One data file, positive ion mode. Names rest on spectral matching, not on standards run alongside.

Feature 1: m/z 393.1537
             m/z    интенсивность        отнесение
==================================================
        393.1496               10      precursor
        197.0805               85      C10H13O4+
        192.0783                4
        179.0700               64      C10H11O3+
        151.0747                6       C9H11O2+
        151.0389              100        C8H7O3+
        149.0597                5        C9H9O2+
        137.0594               11        C8H9O2+
        125.0596               96        C7H9O2+
        110.0357                3
         73.0286               50        C3H5O2+
Annotation: Ion formula C20H25O8+; adduct and structure open. Retention time: 155 s.

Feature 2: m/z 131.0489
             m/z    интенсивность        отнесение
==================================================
        131.0490               23      precursor
        125.9609                4
        113.9637                5
        107.9504                4
        104.0574                5
        103.0542              100          C8H7+
         91.0542                9
         90.9477                4
         72.9373                9
         71.9296                3
Annotation: Ion formula C9H7O+; adduct and structure open. May be an in-source fragment. Retention time: 155 s.

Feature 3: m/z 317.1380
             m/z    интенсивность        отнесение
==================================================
        299.1239               10
        299.0917               57
        273.1112               13      C16H17O4+
        271.0958               41      C16H15O4+
        258.0891                9
        257.0786                9
        253.1215                9      C17H17O2+
        253.0856               11      C16H13O3+
        241.0863               14      C15H13O3+
        239.0698                9      C15H11O3+
        225.0903                9      C15H13O2+
        213.0907               10      C14H13O2+
        195.0795                9       C14H11O+
        177.0538               52       C10H9O3+
        175.0759               56      C11H11O2+
        165.0544               15        C9H9O3+
        157.0641               10        C11H9O+
        151.0752               97       C9H11O2+
        150.0675               13      C9H10O2+•
        149.0596               82        C9H9O2+
        147.0799                9       C10H11O+
        147.0439               38        C9H7O2+
        137.0597              100        C8H9O2+
        123.0438               14        C7H7O2+
        121.0645               10         C8H9O+
        119.0490               10         C8H7O+
         95.0492               14         C6H7O+
         91.0539                9          C7H7+
Annotation: Ion formula C18H21O5+; adduct and structure open. Retention time: 156 s.

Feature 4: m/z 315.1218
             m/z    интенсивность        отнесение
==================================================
        315.1199               18      precursor
        298.9408                4
        298.1148                5
        297.1116               82      C18H17O4+
        285.1103               30
        285.0819                4
        283.0953                8
        282.0906                5
        271.0972                8      C16H15O4+
        267.1024               17      C17H15O3+
        266.0896               15
        265.0855              100      C17H13O3+
        255.1025                5      C16H15O3+
        254.0916                4
        253.0842               12
        239.1068                6      C16H15O2+
        239.0685                4
        237.0909               19      C16H13O2+
        225.0913                8      C15H13O2+
        222.0662               16
        221.0595               18       C15H9O2+
        211.0752                5      C14H11O2+
        194.0722               15      C14H10O+•
        193.0646                7        C14H9O+
        163.0752                9      C10H11O2+
        151.0747                5       C9H11O2+
        137.0593                7        C8H9O2+
        102.0914                5
Annotation: Ion formula C18H19O5+; adduct and structure open. Retention time: 159 s.

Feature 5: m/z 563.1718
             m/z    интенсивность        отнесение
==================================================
        563.1725              100      precursor
        529.5358                7
        489.1166                7
        439.1607                7     C21H27O10+
        264.2372                7
        257.0754               22
        251.0887               10    C11H16NaO5+
        250.0811               27   C11H15NaO5+•
        242.0516                9
        205.0472               48     C9H10NaO4+
        137.0602                6        C8H9O2+
        117.9088                6
         63.0674                5
Annotation: Ion formula C25H32NaO13+; adduct and structure open. Retention time: 160 s.

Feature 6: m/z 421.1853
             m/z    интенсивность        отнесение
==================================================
        421.1843               11      precursor
        347.1486               37      C19H23O6+
        346.1414               27     C19H22O6+•
        332.1261               10
        329.1375               16      C19H21O5+
        301.1069               23      C17H17O5+
        297.1122               10
        271.0970               10      C16H15O4+
        251.1064                7
        193.0855               11      C11H13O3+
        181.0858               81      C10H13O3+
        180.0781                8
        179.0700                8      C10H11O3+
        175.0753              100      C11H11O2+
        167.0702               73       C9H11O3+
        163.0751                9      C10H11O2+
        161.0596                8       C10H9O2+
        157.0646               17        C11H9O+
        153.0547               16        C8H9O3+
        151.0755                8       C9H11O2+
        149.0597               22        C9H9O2+
        147.0801               11       C10H11O+
        147.0440               29        C9H7O2+
        137.0597               18        C8H9O2+
        129.0705               11         C10H9+
        123.0440               10        C7H7O2+
        121.0650               13         C8H9O+
        107.0490               14         C7H7O+
Annotation: Likely formula C22H28O8 ([M+H]+, ion C22H29O8+). Retention time: 161 s.

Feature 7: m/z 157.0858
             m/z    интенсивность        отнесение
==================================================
        142.0777               18
        129.0699                8
        125.0023                4
        111.0805               10        C7H11O+
         97.0647                7         C6H9O+
         93.0697                7          C7H9+
         87.0804                5        C5H11O+
         83.0856              100         C6H11+
         69.0701               42          C5H9+
         67.0546                5          C5H7+
         56.9652                4
         55.0547               66          C4H7+
         55.0183                7         C3H3O+
Annotation: Ion formula C8H13O3+; adduct and structure open. Retention time: 162 s.

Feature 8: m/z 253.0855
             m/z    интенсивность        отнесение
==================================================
        253.0850               93      precursor
        236.0789                8
        235.0954                4
        235.0753              100      C16H11O2+
        225.0911               10      C15H13O2+
        217.1223                4
        217.0855                4
        212.0782                4
        211.0753               68      C14H11O2+
        207.0806               28       C15H11O+
        199.0756                6      C13H11O2+
        197.0956                5       C14H13O+
        183.0803                8       C13H11O+
        179.0853               21        C14H11+
        178.0775                5
        165.0695                5         C13H9+
        155.0851                4
        151.0385                3
        147.0798                3
        109.0645                4
         99.0439                4
Annotation: Ion formula C16H13O3+; adduct and structure open. Retention time: 174 s.

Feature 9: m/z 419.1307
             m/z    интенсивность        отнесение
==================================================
        419.1264               42      precursor
        401.1569                6
        380.1243                5
        192.0390              100     C8H9NaO4+•
        182.0533               10
        181.0497               21        C9H9O4+
        168.0743                7
        167.0705               22       C9H11O3+
        165.0544                7        C9H9O3+
        153.0496                4
        145.8280                4
        109.9299                4
Annotation: Likely formula C19H24O9 ([M+Na]+, ion C19H24NaO9+). Retention time: 174 s.
Ranked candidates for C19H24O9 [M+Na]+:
- COc1cc(C(O)C(CO)Oc2c(OC)cc(O)cc2OC)cc(OC)c1O (in silico): 0.21
- not listed: 0.79

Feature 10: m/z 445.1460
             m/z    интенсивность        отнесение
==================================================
        445.1467              100      precursor
        415.1373               13    C20H24NaO8+
        248.0663               13   C11H13NaO5+•
Annotation: Ion formula C21H26NaO9+; adduct and structure open. Retention time: 174 s.

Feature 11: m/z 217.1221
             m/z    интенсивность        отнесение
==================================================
        217.1222              100      precursor
        199.1114               51       C14H15O+
        189.1271               18       C13H17O+
        189.0907                6      C12H13O2+
        181.1009                9        C14H13+
        175.1115               24       C12H15O+
        171.1166               34        C13H15+
        157.1011               30        C12H13+
        147.1167                8        C11H15+
        147.0800                7       C10H11O+
        145.1012                5        C11H13+
        143.0855               11        C11H11+
        135.0803                6        C9H11O+
        135.0439                7        C8H7O2+
        129.0695                8         C10H9+
        127.0752               31       C7H11O2+
        123.0801                5        C8H11O+
        121.0646               85         C8H9O+
        119.0854                6         C9H11+
        109.0647               37         C7H9O+
        107.0853                5         C8H11+
        107.0489                7         C7H7O+
        105.0697                8          C8H9+
         97.0648                7         C6H9O+
         95.0490                5         C6H7O+
         93.0697                8          C7H9+
         81.0699               46          C6H9+
         79.0543               12          C6H7+
Annotation: Ion formula C14H17O2+; adduct and structure open. Retention time: 176 s.

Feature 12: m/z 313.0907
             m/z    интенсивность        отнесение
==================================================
        295.0804               11      C14H15O7+
        189.0911                9      C12H13O2+
        181.0494               41        C9H9O4+
        169.0495                7        C8H9O4+
        155.0701                3
        152.0421                4
        151.0749               15       C9H11O2+
        151.0389              100        C8H7O3+
        140.0467                3
        137.0598                7        C8H9O2+
        125.0597                5        C7H9O2+
        111.0442                3
        109.0284                8        C6H5O2+
         99.0440                3
         97.0282                7        C5H5O2+
         91.0542                3
         85.0285                7        C4H5O2+
         81.0336               14         C5H5O+
         69.0338                9         C4H5O+
Annotation: Ion formula C14H17O8+; adduct and structure open. Retention time: 181 s.

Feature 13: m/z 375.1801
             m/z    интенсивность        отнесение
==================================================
        353.2779                4
        219.0981                4
        193.0859               23      C11H13O3+
        187.1115                4
        181.0507                4
        177.0906               14      C11H13O2+
        175.0755                8      C11H11O2+
        167.0701               61       C9H11O3+
        165.0551                5        C9H9O3+
        163.0757               38      C10H11O2+
        161.0960                5       C11H13O+
        161.0595                7       C10H9O2+
        151.0753               16       C9H11O2+
        149.0956                5       C10H13O+
        137.0596              100        C8H9O2+
        135.0802                5        C9H11O+
        133.0644                6         C9H9O+
        131.0492               17         C9H7O+
        125.0953                4
        123.0805                5        C8H11O+
        123.0447                6        C7H7O2+
        121.1020                4         C9H13+
        109.0648                6         C7H9O+
        107.0490                6         C7H7O+
        103.0537                4          C8H7+
        100.9206                4
         99.0441                5        C5H7O2+
         95.0859                4
Annotation: Ion formula C21H27O6+; adduct and structure open. Retention time: 183 s.
Ranked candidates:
- COc1cc(CC(CO)C(CO)Cc2cc(OC)c(O)c(OC)c2)ccc1O as [M+H-H2O]+: 0.18
- COc1cc(CC2COCC2Cc2cc(OC)c(O)c(OC)c2)ccc1O as [M+H]+ (in silico): 0.04
- not listed: 0.78

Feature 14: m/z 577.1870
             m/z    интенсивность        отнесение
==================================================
        577.1868              100      precursor
        431.1654               11
        365.0836               20    C15H18NaO9+
        287.0515                3
        235.0937               24    C11H16NaO4+
        234.0860               85   C11H15NaO4+•
        220.0336                3
        219.0630               13    C10H12NaO4+
        189.0512                4     C9H10NaO3+
Annotation: Likely formula C26H34O13 ([M+Na]+, ion C26H34NaO13+). Retention time: 185 s.
Ranked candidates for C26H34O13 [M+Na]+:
- COc1cc(C(=O)OCC2OC(Oc3c(OC)cc(CCCO)cc3OC)C(O)C(O)C2O)cc(OC)c1O (in silico): 0.20
- not listed: 0.80

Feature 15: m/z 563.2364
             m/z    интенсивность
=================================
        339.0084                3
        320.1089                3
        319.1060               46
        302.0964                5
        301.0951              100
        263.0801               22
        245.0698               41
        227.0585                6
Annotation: Unassigned. Retention time: 189 s.

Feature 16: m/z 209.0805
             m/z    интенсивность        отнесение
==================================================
        209.0807               66      precursor
        191.1062                9
        191.0700               45      C11H11O3+
        181.0855               18
        178.0612                9
        177.0544              100       C10H9O3+
        166.0622               10
        163.1115               13
        163.0751               15
        153.0544               17        C8H9O3+
        149.0959               30
        149.0596               56        C9H9O2+
        145.1009                8
        145.0282               42        C9H5O2+
        135.0802                9
        131.0489               21         C9H7O+
        125.0595               42
        121.1010               12
        121.0646               45         C8H9O+
        117.0333                9         C8H5O+
        107.0854               11
        107.0490               11         C7H7O+
        103.0541               26          C8H7+
         97.0647               20
         93.0698               20          C7H9+
         91.0541               12          C7H7+
         69.0337               13
         55.0183               93         C3H3O+
Annotation: Formula C11H12O4, ion [M+H]+. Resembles Sinapaldehyde (COc1cc(C=CC=O)cc(OC)c1O) but not peak for peak; possibly an isomer. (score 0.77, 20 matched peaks). Retention time: 191 s.

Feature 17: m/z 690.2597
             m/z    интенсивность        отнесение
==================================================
        343.1039                4
        325.0916                5      C15H17O8+
        235.0600                6      C12H11O5+
        199.0599                8       C9H11O5+
        185.0805               16       C9H13O4+
        181.0493              100        C9H9O4+
        164.0915                7      C6H14NO4+
        153.0547                5        C8H9O3+
        129.0542                7        C6H9O3+
         85.0285               11        C4H5O2+
         71.0495                9         C4H7O+
Annotation: Likely formula C30H40O17 ([M+NH4]+, ion C30H44NO17+). Retention time: 193 s.
Ranked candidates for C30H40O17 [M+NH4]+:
- COc1cc(OC)c(OC2OC(COC(=O)c3cc(OC)c(OC4OC(C)C(O)C(O)C4O)c(OC)c3)C(O)C(O)C2O)c(OC)c1 (in silico): 0.07
- COc1cc(OC2OC(COC(=O)c3cc(OC)c(OC4OC(C)C(O)C(O)C4O)c(OC)c3)C(O)C(O)C2O)cc(OC)c1OC (in silico): 0.06
- not listed: 0.87

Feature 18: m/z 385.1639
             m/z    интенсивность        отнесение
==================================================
        385.1672               11      precursor
        231.1015               24      C14H15O3+
        199.0752                9      C13H11O2+
        187.0751                3
        181.0858                8      C10H13O3+
        179.0697                7      C10H11O3+
        171.0802                5       C12H11O+
        168.0738                5
        167.0701              100       C9H11O3+
        107.0491                9         C7H7O+
Annotation: Ion formula C22H25O6+; adduct and structure open. Retention time: 195 s.

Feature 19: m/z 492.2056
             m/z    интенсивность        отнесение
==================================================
        145.0858              100       C7H13O3+
        131.0700                9       C6H11O3+
        127.0752               17       C7H11O2+
        113.0592                3
         71.0494               11         C4H7O+
Annotation: Likely formula C21H30O12 ([M+NH4]+, ion C21H34NO12+). Retention time: 197 s.

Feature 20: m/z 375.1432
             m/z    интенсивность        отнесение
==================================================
        375.1416               21      precursor
        357.1345               44
        345.1328                9      C19H21O6+
        325.1064               27      C19H17O5+
        315.0870               14      C17H15O6+
        311.0902               37      C18H15O5+
        299.0908                8      C17H15O5+
        285.1123               42      C17H17O4+
        273.1108               27
        270.0875               25
        253.0856               75      C16H13O3+
        241.0864               15      C15H13O3+
        225.0912               14      C15H13O2+
        191.0703               14      C11H11O3+
        181.0494               16        C9H9O4+
        167.0703               21       C9H11O3+
        163.1114                9       C11H15O+
        161.0596               57       C10H9O2+
        151.0752               15       C9H11O2+
        149.0596               18        C9H9O2+
        137.0597              100        C8H9O2+
        127.1115                8        C8H15O+
        123.0804                8        C8H11O+
        111.0437                8        C6H7O2+
        109.0649               15         C7H9O+
         99.0441               16        C5H7O2+
         73.0287               71        C3H5O2+
         71.0493                8         C4H7O+
Annotation: Ion formula C20H23O7+; adduct and structure open. Retention time: 200 s.

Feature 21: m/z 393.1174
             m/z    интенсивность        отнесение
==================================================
        197.0445               36        C9H9O5+
        196.0728               26     C10H12O4+•
        195.0651               10      C10H11O4+
        178.0623               44     C10H10O3+•
        167.0700                8       C9H11O3+
        165.0545                3
        153.0545               10        C8H9O3+
        152.0424                6
        151.0388              100        C8H7O3+
        147.0437                6        C9H7O2+
        137.0602                4        C8H9O2+
        135.0440                6        C8H7O2+
        125.0960                8        C8H13O+
        125.0594                8        C7H9O2+
        123.0437                3
        111.0438                8        C6H7O2+
        109.0645                3
        107.0488                3
         71.0129                8        C3H3O2+
Annotation: Likely formula C19H20O9 ([M+H]+, ion C19H21O9+). Retention time: 200 s.
Ranked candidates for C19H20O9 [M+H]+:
- COc1cc(C(=O)C(CO)Oc2c(OC)cc(C(=O)O)cc2OC)ccc1O (in silico): 0.18
- not listed: 0.82

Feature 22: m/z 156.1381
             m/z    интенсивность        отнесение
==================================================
        142.0775               13
        141.0501                4
        140.0465               14
        129.0696                8
        123.0439                9
        111.0804                5        C7H11O+
         99.0439                6
         97.0649                7         C6H9O+
         96.0525                3
         95.0856                4
         95.0491               18
         85.0649                3
         81.0700                3
         72.0810              100        C4H10N+
         71.0494                6         C4H7O+
         67.0545                5          C5H7+
         57.0703               20          C4H9+
         55.0546                6          C4H7+
Annotation: Ion formula C9H18NO+; adduct and structure open. Retention time: 202 s.

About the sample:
Sample origin: Homo sapiens
Acquired on: Q Exactive
Preparation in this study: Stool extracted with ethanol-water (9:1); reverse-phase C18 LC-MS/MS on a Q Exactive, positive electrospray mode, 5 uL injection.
Material: stool
Extract: ethanol-water (9:1)
Time: visit 2
Treatment: sleep restriction/sleep loss
Method: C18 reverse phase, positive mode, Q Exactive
Data set: ONR Primary - Stool
